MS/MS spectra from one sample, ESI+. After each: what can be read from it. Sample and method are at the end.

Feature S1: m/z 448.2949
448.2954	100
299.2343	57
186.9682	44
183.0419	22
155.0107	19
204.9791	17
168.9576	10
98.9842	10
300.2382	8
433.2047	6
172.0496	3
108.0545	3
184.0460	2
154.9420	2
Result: Not annotated. Eluted at 7.7 min.

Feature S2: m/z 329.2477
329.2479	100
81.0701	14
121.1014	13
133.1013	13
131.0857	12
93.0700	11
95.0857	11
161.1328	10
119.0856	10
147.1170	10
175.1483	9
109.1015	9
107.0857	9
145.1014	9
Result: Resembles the [M+H]+ spectrum of FA 22:5 (m/z 331.2632); the precursor differs by -H2. That gives C22H32O2 ([M+H]+). Likely change: two fewer hydrogens (one more ring or double bond). The scaffold is a hypothesis. Eluted at 7.7 min.
Peak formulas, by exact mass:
329.2479 C22H33O2+ precursor
175.1483 C13H19+ loss of C9H14O2
161.1328 C12H17+ loss of C10H16O2
147.1170 C11H15+ loss of C11H18O2
145.1014 C11H13+ loss of C11H20O2
133.1013 C10H13+ loss of C12H20O2
131.0857 C10H11+ loss of C12H22O2
121.1014 C9H13+
119.0856 C9H11+
109.1015 C8H13+
107.0857 C8H11+
95.0857 C7H11+
93.0700 C7H9+
81.0701 C6H9+

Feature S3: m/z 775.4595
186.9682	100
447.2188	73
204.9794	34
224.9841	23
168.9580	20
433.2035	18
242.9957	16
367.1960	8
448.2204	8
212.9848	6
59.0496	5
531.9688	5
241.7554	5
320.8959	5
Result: Unknown. Eluted at 7.7 min.

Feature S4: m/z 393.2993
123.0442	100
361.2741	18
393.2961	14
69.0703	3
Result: C24H41O4+; most likely C24H40O4 as [M+H]+. No structure assigned. Confidence 0.91. Eluted at 7.8 min.
Peak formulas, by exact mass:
393.2961 C24H41O4+ precursor
361.2741 C23H37O3+ loss of CH4O
123.0442 C7H7O2+
Ranked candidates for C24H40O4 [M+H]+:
13% COC(=O)CCCCCCCCCCCCCCCCc1cc(O)cc(O)c1 (in silico)
87% none of these

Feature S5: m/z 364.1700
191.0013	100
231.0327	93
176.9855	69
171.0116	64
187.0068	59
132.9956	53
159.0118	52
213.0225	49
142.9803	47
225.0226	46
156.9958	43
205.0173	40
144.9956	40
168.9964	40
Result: No annotation. Eluted at 7.8 min.

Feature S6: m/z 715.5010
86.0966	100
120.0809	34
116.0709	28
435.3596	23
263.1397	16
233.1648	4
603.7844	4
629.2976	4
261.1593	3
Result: C40H67N4O7+; most likely C40H66N4O7 as [M+H]+. No structure assigned. Likely class: Polypeptides. Confidence 0.94. Eluted at 7.9 min.
Peak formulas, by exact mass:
435.3596 C26H47N2O3+
263.1397 C14H19N2O3+
233.1648 C14H21N2O+
120.0809 C8H10N+
116.0709 C5H10NO2+
86.0966 C5H12N+

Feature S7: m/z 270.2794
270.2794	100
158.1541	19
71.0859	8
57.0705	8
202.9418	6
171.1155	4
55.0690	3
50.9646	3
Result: C17H36NO+; most likely C17H35NO as [M+H]+. No structure assigned. Confidence 0.94. Eluted at 7.9 min.
Peak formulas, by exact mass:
270.2794 C17H36NO+ precursor
158.1541 C9H20NO+ loss of C8H16
71.0859 C5H11+ loss of C12H25NO
57.0705 C4H9+
Ranked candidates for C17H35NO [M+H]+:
28% N,N-bis(2-ethylhexyl)formamide, CCCCC(CC)CN(C=O)CC(CC)CCCC
6% N,N-dioctylformamide, CCCCCCCCN(C=O)CCCCCCCC
4% N-octylnonanamide, CCCCCCCCNC(=O)CCCCCCCC
62% none of these

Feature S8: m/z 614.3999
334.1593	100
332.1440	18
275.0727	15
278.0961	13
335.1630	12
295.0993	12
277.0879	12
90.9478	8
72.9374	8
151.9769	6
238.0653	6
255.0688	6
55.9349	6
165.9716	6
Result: Not annotated. Eluted at 7.9 min.

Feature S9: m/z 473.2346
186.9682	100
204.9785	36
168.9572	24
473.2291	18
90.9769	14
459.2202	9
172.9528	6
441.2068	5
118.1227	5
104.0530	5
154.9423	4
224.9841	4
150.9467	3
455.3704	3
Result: No confident match or formula. Eluted at 7.9 min.

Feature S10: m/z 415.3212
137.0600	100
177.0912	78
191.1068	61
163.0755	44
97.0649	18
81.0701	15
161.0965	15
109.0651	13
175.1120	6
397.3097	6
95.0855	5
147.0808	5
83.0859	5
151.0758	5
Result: Composition C27H43O3+; not identified further. Likely class: Prenol lipids. Confidence 0.99. Eluted at 7.9 min.
Peak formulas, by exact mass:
397.3097 C27H41O2+ loss of H2O
191.1068 C12H15O2+
177.0912 C11H13O2+
175.1120 C12H15O+
163.0755 C10H11O2+
161.0965 C11H13O+
151.0758 C9H11O2+
147.0808 C10H11O+
137.0600 C8H9O2+
109.0651 C7H9O+
97.0649 C6H9O+
95.0855 C7H11+
83.0859 C6H11+
81.0701 C6H9+

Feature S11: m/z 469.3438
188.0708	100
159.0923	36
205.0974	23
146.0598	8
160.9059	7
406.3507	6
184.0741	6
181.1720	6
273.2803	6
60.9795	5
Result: C29H45N2O3+; most likely C29H44N2O3 as [M+H]+. No structure assigned. Likely class: Carboxylic acids and derivatives. Confidence 0.96. Eluted at 8.0 min.
Peak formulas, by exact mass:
273.2803 C17H37O2+ loss of C12H8N2O
205.0974 C11H13N2O2+
188.0708 C11H10NO2+
159.0923 C10H11N2+
146.0598 C9H8NO+

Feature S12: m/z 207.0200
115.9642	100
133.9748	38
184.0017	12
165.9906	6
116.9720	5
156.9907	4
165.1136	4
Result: Unknown. Eluted at 8.2 min.

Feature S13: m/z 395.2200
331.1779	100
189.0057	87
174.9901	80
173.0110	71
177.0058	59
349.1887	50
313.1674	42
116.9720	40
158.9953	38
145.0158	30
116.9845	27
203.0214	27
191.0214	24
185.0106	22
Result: Not annotated. Eluted at 8.2 min.

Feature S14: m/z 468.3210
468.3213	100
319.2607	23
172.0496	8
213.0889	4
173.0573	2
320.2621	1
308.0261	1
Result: No annotation. Eluted at 8.2 min.

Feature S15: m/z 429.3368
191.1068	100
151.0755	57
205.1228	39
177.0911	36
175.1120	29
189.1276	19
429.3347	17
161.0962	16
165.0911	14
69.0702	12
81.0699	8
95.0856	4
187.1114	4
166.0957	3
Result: Composition C28H45O3+; not identified further. Likely class: Prenol lipids. Confidence 1.00. Eluted at 8.2 min.
Peak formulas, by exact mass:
429.3347 C28H45O3+ precursor
205.1228 C13H17O2+
191.1068 C12H15O2+
189.1276 C13H17O+
177.0911 C11H13O2+
175.1120 C12H15O+
165.0911 C10H13O2+
161.0962 C11H13O+
151.0755 C9H11O2+
95.0856 C7H11+
81.0699 C6H9+
69.0702 C5H9+

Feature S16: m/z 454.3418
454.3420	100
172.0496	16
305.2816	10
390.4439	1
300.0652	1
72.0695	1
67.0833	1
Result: No confident match or formula. Eluted at 8.5 min.

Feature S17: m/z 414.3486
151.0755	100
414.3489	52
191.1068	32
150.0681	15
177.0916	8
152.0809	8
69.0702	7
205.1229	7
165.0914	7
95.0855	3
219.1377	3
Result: No annotation. Eluted at 8.5 min.

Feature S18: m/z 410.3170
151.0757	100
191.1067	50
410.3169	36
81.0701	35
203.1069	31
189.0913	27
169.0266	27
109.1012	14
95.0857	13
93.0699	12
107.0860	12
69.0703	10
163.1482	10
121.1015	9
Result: Formula only (level 4): ion C28H42O2+; adduct uncertain. Eluted at 9.1 min.
Peak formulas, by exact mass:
410.3169 C28H42O2+ precursor
203.1069 C13H15O2+
191.1067 C12H15O2+
189.0913 C12H13O2+
163.1482 C12H19+
151.0757 C9H11O2+
121.1015 C9H13+
109.1012 C8H13+
107.0860 C8H11+
95.0857 C7H11+
93.0699 C7H9+
81.0701 C6H9+
69.0703 C5H9+

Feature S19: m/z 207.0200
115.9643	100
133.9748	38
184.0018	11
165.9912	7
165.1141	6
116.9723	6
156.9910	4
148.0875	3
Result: No confident match or formula. Eluted at 9.2 min.

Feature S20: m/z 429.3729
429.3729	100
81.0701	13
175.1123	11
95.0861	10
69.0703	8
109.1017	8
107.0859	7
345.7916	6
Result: Composition C29H49O2+; not identified further. Likely class: Steroids and steroid derivatives. Confidence 1.00. Eluted at 9.2 min.
Peak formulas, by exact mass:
429.3729 C29H49O2+ precursor
175.1123 C12H15O+
109.1017 C8H13+
107.0859 C8H11+
95.0861 C7H11+
81.0701 C6H9+
69.0703 C5H9+

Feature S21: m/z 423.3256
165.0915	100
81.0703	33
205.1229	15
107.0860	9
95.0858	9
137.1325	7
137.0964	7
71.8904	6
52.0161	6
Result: Composition C29H43O2+; not identified further. Likely class: Prenol lipids. Confidence 1.00. Eluted at 9.3 min.
Peak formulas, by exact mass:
205.1229 C13H17O2+
165.0915 C10H13O2+
137.1325 C10H17+
137.0964 C9H13O+
107.0860 C8H11+
95.0858 C7H11+
81.0703 C6H9+

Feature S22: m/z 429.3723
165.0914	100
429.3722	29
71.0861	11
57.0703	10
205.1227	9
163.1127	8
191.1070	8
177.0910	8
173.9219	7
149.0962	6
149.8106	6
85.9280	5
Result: Composition C29H49O2+; not identified further. Likely class: Prenol lipids. Confidence 0.98. Eluted at 9.7 min.
Peak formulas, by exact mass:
429.3722 C29H49O2+ precursor
205.1227 C13H17O2+
191.1070 C12H15O2+
177.0910 C11H13O2+
165.0914 C10H13O2+
163.1127 C11H15O+
149.0962 C10H13O+
71.0861 C5H11+
57.0703 C4H9+

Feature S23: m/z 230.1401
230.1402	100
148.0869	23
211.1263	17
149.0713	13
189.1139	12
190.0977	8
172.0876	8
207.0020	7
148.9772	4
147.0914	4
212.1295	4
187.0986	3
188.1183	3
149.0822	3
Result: Composition C12H16N5+; not identified further. Likely class: Diazines. Confidence 0.99. Eluted at 11.7 min.
Peak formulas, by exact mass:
230.1402 C12H16N5+ precursor
189.1139 C10H13N4+ loss of C2H3N
188.1183 C11H14N3+ loss of CH2N2
187.0986 C10H11N4+ loss of C2H5N
172.0876 C10H10N3+ loss of C2H6N2
149.0822 C7H9N4+ loss of C5H7N
148.0869 C8H10N3+ loss of C4H6N2
147.0914 C9H11N2+ loss of C3H5N3

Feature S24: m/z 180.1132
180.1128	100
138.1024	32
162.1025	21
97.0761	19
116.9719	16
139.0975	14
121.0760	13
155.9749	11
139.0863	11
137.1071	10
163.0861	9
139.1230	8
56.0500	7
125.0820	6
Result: Composition C9H14N3O+; not identified further. Confidence 0.99. Eluted at 11.8 min.
Peak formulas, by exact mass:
180.1128 C9H14N3O+ precursor
163.0861 C9H11N2O+ loss of NH3
162.1025 C9H12N3+ loss of H2O
139.0863 C7H11N2O+ loss of C2H3N
138.1024 C7H12N3+ loss of C2H2O
137.1071 C8H13N2+ loss of HNCO
121.0760 C7H9N2+ loss of C2H5NO
97.0761 C5H9N2+ loss of C4H5NO
56.0500 C3H6N+ loss of C6H8N2O

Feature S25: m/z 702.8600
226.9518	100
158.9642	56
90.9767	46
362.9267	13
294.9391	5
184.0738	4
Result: Unassigned. Eluted at 11.8 min.

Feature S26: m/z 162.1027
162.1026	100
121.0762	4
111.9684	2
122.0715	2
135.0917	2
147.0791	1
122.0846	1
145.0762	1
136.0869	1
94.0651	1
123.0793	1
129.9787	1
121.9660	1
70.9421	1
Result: Composition C9H12N3+; not identified further. Confidence 0.96. Eluted at 11.8 min.
Peak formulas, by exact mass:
162.1026 C9H12N3+ precursor
147.0791 C8H9N3+•
145.0762 C9H9N2+ loss of NH3
136.0869 C7H10N3+ loss of C2H2
135.0917 C8H11N2+ loss of HCN
123.0793 C6H9N3+•
122.0846 C7H10N2+•
122.0715 C6H8N3+ loss of C3H4
121.0762 C7H9N2+ loss of C2H3N
94.0651 C6H8N+ loss of C3H4N2

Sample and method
Organism or sample type: Mus musculus
Acquired on: Q Exactive
Study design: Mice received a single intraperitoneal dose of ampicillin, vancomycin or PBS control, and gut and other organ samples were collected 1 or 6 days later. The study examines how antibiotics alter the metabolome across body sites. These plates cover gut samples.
Material: colon
Extract: methanol-water (1:1)
Method: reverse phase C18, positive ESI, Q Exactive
Project: ABX 3D Mouse Plates 1-16
Keywords: 3DMouse
